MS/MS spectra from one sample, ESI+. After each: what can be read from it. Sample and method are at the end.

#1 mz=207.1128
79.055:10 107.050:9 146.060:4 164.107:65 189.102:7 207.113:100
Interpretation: Composition C11H15N2O2+; not identified further. Estimated probability 0.99. Retention 1.3 min.
Annotated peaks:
207.113 precursor
189.102 C11H13N2O+ (loss of H2O)
164.107 C10H14NO+ (loss of HNCO)
146.060 C9H8NO+ (loss of C2H7NO)
107.050 C7H7O+
79.055 C6H7+

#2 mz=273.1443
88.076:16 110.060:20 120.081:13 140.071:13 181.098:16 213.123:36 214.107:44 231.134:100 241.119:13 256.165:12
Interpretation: Composition C12H21N2O5+; not identified further. Estimated probability 0.99. Retention 1.6 min.
Annotated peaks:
241.119 C11H17N2O4+ (loss of CH4O)
231.134 C10H19N2O4+ (loss of C2H2O)
214.107 C10H16NO4+ (loss of C2H5NO)
213.123 C10H17N2O3+ (loss of C2H4O2)
181.098 C9H13N2O2+ (loss of C3H8O3)
140.071 C7H10NO2+
120.081 C8H10N+
110.060 C6H8NO+
88.076 C4H10NO+

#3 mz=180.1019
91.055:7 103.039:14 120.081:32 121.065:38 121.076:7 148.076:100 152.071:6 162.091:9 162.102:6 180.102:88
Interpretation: Composition C10H14NO2+; not identified further. Estimated probability 1.00. Retention 1.8 min.
Annotated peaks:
180.102 precursor
162.091 C10H12NO+ (loss of H2O)
152.071 C8H10NO2+ (loss of C2H4)
148.076 C9H10NO+ (loss of CH4O)
121.065 C8H9O+ (loss of C2H5NO)
120.081 C8H10N+ (loss of C2H4O2)
91.055 C7H7+ (loss of C3H7NO2)

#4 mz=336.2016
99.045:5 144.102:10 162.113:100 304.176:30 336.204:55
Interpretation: Ion formula probably C15H30NO7+. Estimated probability 0.78. Retention 1.8 min.
Annotated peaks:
336.204 precursor
304.176 C14H26NO6+ (loss of CH4O)
162.113 C7H16NO3+
144.102 C7H14NO2+
99.045 C5H7O2+

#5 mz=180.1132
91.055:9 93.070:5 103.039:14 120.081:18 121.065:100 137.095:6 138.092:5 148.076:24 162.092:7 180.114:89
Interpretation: C9H14N3O+; most likely C9H13N3O as [M+H]+. No structure assigned. Estimated probability 0.84. Retention 1.9 min.
Annotated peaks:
180.114 precursor
138.092 C8H12NO+ (loss of CH2N2)
121.065 C8H9O+ (loss of CH5N3)
120.081 C8H10N+ (loss of CH4N2O)
93.070 C7H9+ (loss of C2H5N3O)
91.055 C7H7+ (loss of C2H7N3O)

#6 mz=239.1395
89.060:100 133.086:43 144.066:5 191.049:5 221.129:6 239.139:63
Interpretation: C12H19N2O3+; most likely C12H18N2O3 as [M+H]+. No structure assigned. Estimated probability 0.85. Retention 2.0 min.
Annotated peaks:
239.139 precursor
221.129 C12H17N2O2+ (loss of H2O)
144.066 C6H10NO3+ (loss of C6H9N)
Chance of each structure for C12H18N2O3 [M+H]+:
Secobarbital, C=CCC1(C(C)CCC)C(O)=NC(=O)N=C1O, p=15%
none of these, p=85%

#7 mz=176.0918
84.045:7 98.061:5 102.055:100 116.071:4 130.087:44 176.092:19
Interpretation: Composition C7H14NO4+; not identified further. Class: Carboxylic acids and derivatives. Estimated probability 1.00. Retention 2.3 min.
Annotated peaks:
176.092 precursor
130.087 C6H12NO2+ (loss of CH2O2)
116.071 C5H10NO2+ (loss of C2H4O2)
102.055 C4H8NO2+ (loss of C3H6O2)
98.061 C5H8NO+ (loss of C2H6O3)
84.045 C4H6NO+ (loss of C3H8O3)

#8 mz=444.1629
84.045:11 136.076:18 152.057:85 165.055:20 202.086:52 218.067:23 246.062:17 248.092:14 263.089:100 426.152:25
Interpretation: C19H22N7O6+; most likely C19H21N7O6 as [M+H]+. No structure assigned. Class: Carboxylic acids and derivatives. Estimated probability 0.94. Retention 2.4 min.
Annotated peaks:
426.152 C19H20N7O5+ (loss of H2O)
263.089 C10H11N6O3+
248.092 C13H14NO4+
246.062 C10H8N5O3+
202.086 C12H12NO2+
165.055 C9H9O3+
136.076 C8H10NO+
84.045 C4H6NO+

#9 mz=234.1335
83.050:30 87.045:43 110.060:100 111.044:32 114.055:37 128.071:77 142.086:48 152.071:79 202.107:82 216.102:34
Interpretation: Composition C10H20NO5+; not identified further. Class: Organooxygen compounds. Estimated probability 1.00. Retention 2.4 min.
Annotated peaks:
202.107 C9H16NO4+ (loss of CH4O)
152.071 C8H10NO2+ (loss of C2H10O3)
142.086 C7H12NO2+ (loss of C3H8O3)
128.071 C6H10NO2+
114.055 C5H8NO2+
111.044 C6H7O2+
110.060 C6H8NO+
87.045 C4H7O2+
83.050 C5H7O+

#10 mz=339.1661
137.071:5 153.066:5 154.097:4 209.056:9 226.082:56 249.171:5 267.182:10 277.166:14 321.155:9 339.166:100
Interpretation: Ion formula probably C15H23N4O5+. Estimated probability 0.81. Retention 2.5 min.
Annotated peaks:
339.166 precursor
277.166 C14H21N4O2+ (loss of CH2O3)
267.182 C13H23N4O2+ (loss of C2O3)
249.171 C13H21N4O+ (loss of C2H2O4)
226.082 C9H12N3O4+
209.056 C9H9N2O4+
154.097 C7H12N3O+
153.066 C7H9N2O2+
137.071 C7H9N2O+

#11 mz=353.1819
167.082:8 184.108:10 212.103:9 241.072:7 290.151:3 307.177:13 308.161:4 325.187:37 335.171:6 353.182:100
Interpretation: Composition C16H25N4O5+; not identified further. Estimated probability 1.00. Retention 2.5 min.
Annotated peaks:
353.182 precursor
325.187 C15H25N4O4+ (loss of CO)
308.161 C15H22N3O4+ (loss of CH3NO)
307.177 C15H23N4O3+ (loss of CH2O2)
290.151 C15H20N3O3+ (loss of CH5NO2)
212.103 C9H14N3O3+
184.108 C8H14N3O2+
167.082 C8H11N2O2+

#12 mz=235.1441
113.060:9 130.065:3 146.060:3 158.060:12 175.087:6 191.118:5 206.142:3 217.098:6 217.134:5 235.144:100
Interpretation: Composition C13H19N2O2+; not identified further. Estimated probability 0.96. Retention 2.6 min.
Annotated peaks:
235.144 precursor
217.134 C13H17N2O+ (loss of H2O)
206.142 C12H18N2O+•
191.118 C11H15N2O+ (loss of C2H4O)
175.087 C10H11N2O+ (loss of C3H8O)
158.060 C10H8NO+ (loss of C3H11NO)
146.060 C9H8NO+ (loss of C4H11NO)
130.065 C9H8N+
113.060 C6H9O2+

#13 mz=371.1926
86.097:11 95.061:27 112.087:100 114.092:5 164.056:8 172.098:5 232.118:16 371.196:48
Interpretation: Formula C16H26N4O6 ([M+H]+), rings plus double bonds: 6. No structure assigned. Retention 2.6 min.
Annotated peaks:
371.196 precursor
232.118 C10H18NO5+
172.098 C8H14NO3+
164.056 C5H10NO5+
112.087 C5H10N3+
95.061 C5H7N2+
86.097 C5H12N+

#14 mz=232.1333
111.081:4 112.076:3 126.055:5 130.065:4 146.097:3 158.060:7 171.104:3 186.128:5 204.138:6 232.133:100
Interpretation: Composition C14H18NO2+; not identified further. Estimated probability 0.99. Retention 2.7 min.
Annotated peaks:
232.133 precursor
204.138 C13H18NO+ (loss of CO)
186.128 C13H16N+ (loss of CH2O2)
171.104 C12H13N+•
158.060 C10H8NO+ (loss of C4H10O)
146.097 C10H12N+ (loss of C4H6O2)
130.065 C9H8N+
126.055 C6H8NO2+
112.076 C6H10NO+
111.081 C7H11O+

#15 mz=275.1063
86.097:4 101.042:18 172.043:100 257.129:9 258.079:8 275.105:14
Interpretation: Ion formula probably C11H19N2O4S+. Estimated probability 0.63. Retention 2.7 min.
Annotated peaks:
275.105 precursor
172.043 C7H10NO2S+
101.042 C5H9S+
86.097 C5H12N+

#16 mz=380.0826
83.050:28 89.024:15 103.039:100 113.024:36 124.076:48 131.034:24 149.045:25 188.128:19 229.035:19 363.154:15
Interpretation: Ion formula probably C13H18NO12+. Estimated probability 0.60. Retention 2.8 min.
Annotated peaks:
229.035 C9H9O7+
149.045 C5H9O5+
131.034 C5H7O4+
124.076 C7H10NO+
113.024 C5H5O3+
103.039 C4H7O3+
89.024 C3H5O3+
83.050 C5H7O+

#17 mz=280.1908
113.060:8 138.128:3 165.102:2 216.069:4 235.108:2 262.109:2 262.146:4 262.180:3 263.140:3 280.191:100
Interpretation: Composition C16H26NO3+; not identified further. Estimated probability 0.90. Retention 2.8 min.
Annotated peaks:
280.191 precursor
262.180 C16H24NO2+ (loss of H2O)
138.128 C9H16N+
113.060 C6H9O2+

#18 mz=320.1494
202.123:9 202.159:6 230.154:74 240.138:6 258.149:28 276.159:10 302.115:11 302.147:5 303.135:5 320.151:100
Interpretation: C17H22NO5+; most likely C17H21NO5 as [M+H]+. No structure assigned. Estimated probability 0.86. Retention 2.9 min.
Annotated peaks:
320.151 precursor
302.115 C17H18O5+•
276.159 C16H22NO3+ (loss of CO2)
258.149 C16H20NO2+ (loss of CH2O3)
240.138 C16H18NO+ (loss of CH4O4)
230.154 C15H20NO+ (loss of C2H2O4)
202.159 C14H20N+
202.123 C13H16NO+

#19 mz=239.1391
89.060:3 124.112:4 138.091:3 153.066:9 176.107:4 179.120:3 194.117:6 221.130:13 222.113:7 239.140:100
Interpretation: Composition C12H19N2O3+; not identified further. Estimated probability 0.99. Retention 2.9 min.
Annotated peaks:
239.140 precursor
222.113 C12H16NO3+ (loss of NH3)
221.130 C12H17N2O2+ (loss of H2O)
194.117 C11H16NO2+ (loss of CH3NO)
176.107 C11H14NO+ (loss of CH5NO2)
153.066 C7H9N2O2+ (loss of C5H10O)
138.091 C8H12NO+
124.112 C8H14N+

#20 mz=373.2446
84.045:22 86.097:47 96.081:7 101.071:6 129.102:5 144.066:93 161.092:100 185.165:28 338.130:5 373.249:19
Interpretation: C17H33N4O5+; most likely C17H32N4O5 as [M+H]+. No structure assigned. Estimated probability 0.96. Retention 3.0 min.
Annotated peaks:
373.249 precursor
185.165 C10H21N2O+
161.092 C6H13N2O3+
144.066 C6H10NO3+
129.102 C6H13N2O+
101.071 C4H9N2O+
96.081 C6H10N+
86.097 C5H12N+
84.045 C4H6NO+

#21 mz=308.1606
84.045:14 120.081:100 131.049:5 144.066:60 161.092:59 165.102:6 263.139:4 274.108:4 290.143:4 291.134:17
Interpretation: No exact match. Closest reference: Phe-Gln, NC(=O)CCC(NC(=O)C(N)Cc1ccccc1)C(=O)O ([M+H]+ 294.1448), shifted by +14.0157 (+CH2). 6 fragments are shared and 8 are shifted. Likely C15H21N3O4, observed as [M+H]+. Likely change: one more CH2 (methylated form or homolog). The scaffold is a hypothesis. Retention 3.0 min.
Annotated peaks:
291.134 C15H19N2O4+ (loss of NH3)
263.139 C14H19N2O3+ (loss of CH3NO)
165.102 C9H13N2O+
161.092 C6H13N2O3+
144.066 C6H10NO3+
131.049 C9H7O+
120.081 C8H10N+
84.045 C4H6NO+

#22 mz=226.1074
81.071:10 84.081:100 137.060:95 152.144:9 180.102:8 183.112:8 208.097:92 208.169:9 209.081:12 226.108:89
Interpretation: C11H16NO4+; most likely C11H15NO4 as [M+H]+. No structure assigned. Estimated probability 0.86. Retention 3.1 min.
Annotated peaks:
226.108 precursor
209.081 C11H13O4+ (loss of NH3)
208.097 C11H14NO3+ (loss of H2O)
180.102 C10H14NO2+ (loss of CH2O2)
137.060 C8H9O2+ (loss of C3H7NO2)
84.081 C5H10N+
81.071 C6H9+

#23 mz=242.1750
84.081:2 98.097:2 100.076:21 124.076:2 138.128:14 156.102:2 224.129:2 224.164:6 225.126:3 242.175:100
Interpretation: C13H24NO3+; most likely C13H23NO3 as [M+H]+. No structure assigned. Estimated probability 0.82. Retention 3.2 min.
Annotated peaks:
242.175 precursor
156.102 C8H14NO2+ (loss of C5H10O)
138.128 C9H16N+
124.076 C7H10NO+
100.076 C5H10NO+
98.097 C6H12N+
84.081 C5H10N+

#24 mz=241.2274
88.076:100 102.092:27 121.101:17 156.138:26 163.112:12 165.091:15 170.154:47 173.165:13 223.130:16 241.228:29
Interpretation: Composition C14H29N2O+; not identified further. Estimated probability 0.93. Retention 3.3 min.
Annotated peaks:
241.228 precursor
173.165 C9H21N2O+ (loss of C5H8)
170.154 C10H20NO+ (loss of C4H9N)
156.138 C9H18NO+ (loss of C5H11N)
121.101 C9H13+
102.092 C5H12NO+
88.076 C4H10NO+

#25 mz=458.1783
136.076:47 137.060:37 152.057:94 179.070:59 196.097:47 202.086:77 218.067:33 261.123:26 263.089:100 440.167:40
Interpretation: C20H24N7O6+; most likely C20H23N7O6 as [M+H]+. No structure assigned. Class: Carboxylic acids and derivatives. Estimated probability 0.90. Retention 3.3 min.
Annotated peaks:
263.089 C10H11N6O3+
261.123 C12H15N5O2+•
202.086 C12H12NO2+
196.097 C10H14NO3+
179.070 C10H11O3+
137.060 C8H9O2+
136.076 C8H10NO+

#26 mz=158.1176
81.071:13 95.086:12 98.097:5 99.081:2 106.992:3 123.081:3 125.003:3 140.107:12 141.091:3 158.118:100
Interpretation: Composition C8H16NO2+; not identified further. Estimated probability 1.00. Retention 3.3 min.
Annotated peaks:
158.118 precursor
141.091 C8H13O2+ (loss of NH3)
140.107 C8H14NO+ (loss of H2O)
123.081 C8H11O+ (loss of H2O + NH3)
99.081 C6H11O+ (loss of C2H5NO)
98.097 C6H12N+ (loss of C2H4O2)
95.086 C7H11+ (loss of CH5NO2)
81.071 C6H9+ (loss of C2H7NO2)

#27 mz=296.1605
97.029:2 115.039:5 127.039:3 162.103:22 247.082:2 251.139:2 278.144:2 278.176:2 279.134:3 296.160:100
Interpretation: Ion formula probably C14H22N3O4+. Estimated probability 0.56. Retention 3.4 min.
Annotated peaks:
296.160 precursor
279.134 C14H19N2O4+ (loss of NH3)
251.139 C13H19N2O3+ (loss of CH3NO)
162.103 C9H12N3+
127.039 C6H7O3+
115.039 C5H7O3+
97.029 C5H5O2+

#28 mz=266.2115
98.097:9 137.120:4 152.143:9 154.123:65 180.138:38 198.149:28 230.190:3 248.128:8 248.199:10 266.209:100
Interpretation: No confident match or formula. Retention 3.4 min.

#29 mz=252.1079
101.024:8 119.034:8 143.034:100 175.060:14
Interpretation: Putatively Trimethyl citrate (C9H14O7, [M+NH4]+): COC(=O)CC(O)(CC(=O)OC)C(=O)OC. Compound class: Organic acids and derivatives > Carboxylic acids and derivatives. Retention 3.5 min.
Annotated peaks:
175.060 C7H11O5+ (loss of C2H7NO2)
143.034 C6H7O4+
119.034 C4H7O4+
101.024 C4H5O3+

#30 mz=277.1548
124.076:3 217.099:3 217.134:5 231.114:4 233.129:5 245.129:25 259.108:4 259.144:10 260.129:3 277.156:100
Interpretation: Composition C15H21N2O3+; not identified further. Estimated probability 0.98. Retention 3.6 min.
Annotated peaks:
277.156 precursor
260.129 C15H18NO3+ (loss of NH3)
259.144 C15H19N2O2+ (loss of H2O)
245.129 C14H17N2O2+ (loss of CH4O)
233.129 C13H17N2O2+ (loss of C2H4O)
231.114 C13H15N2O2+ (loss of C2H6O)
217.134 C13H17N2O+ (loss of C2H4O2)
124.076 C7H10NO+

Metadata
Source given for the study: environmental samples
Instrument: Q Exactive
Preparation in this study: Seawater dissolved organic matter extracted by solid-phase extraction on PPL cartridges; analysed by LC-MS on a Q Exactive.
Material: seawater dissolved organic matter
Extract: solid-phase extraction, PPL cartridge
Setting: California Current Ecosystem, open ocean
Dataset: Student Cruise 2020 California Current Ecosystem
Tags: DOM, Ocean, CCE
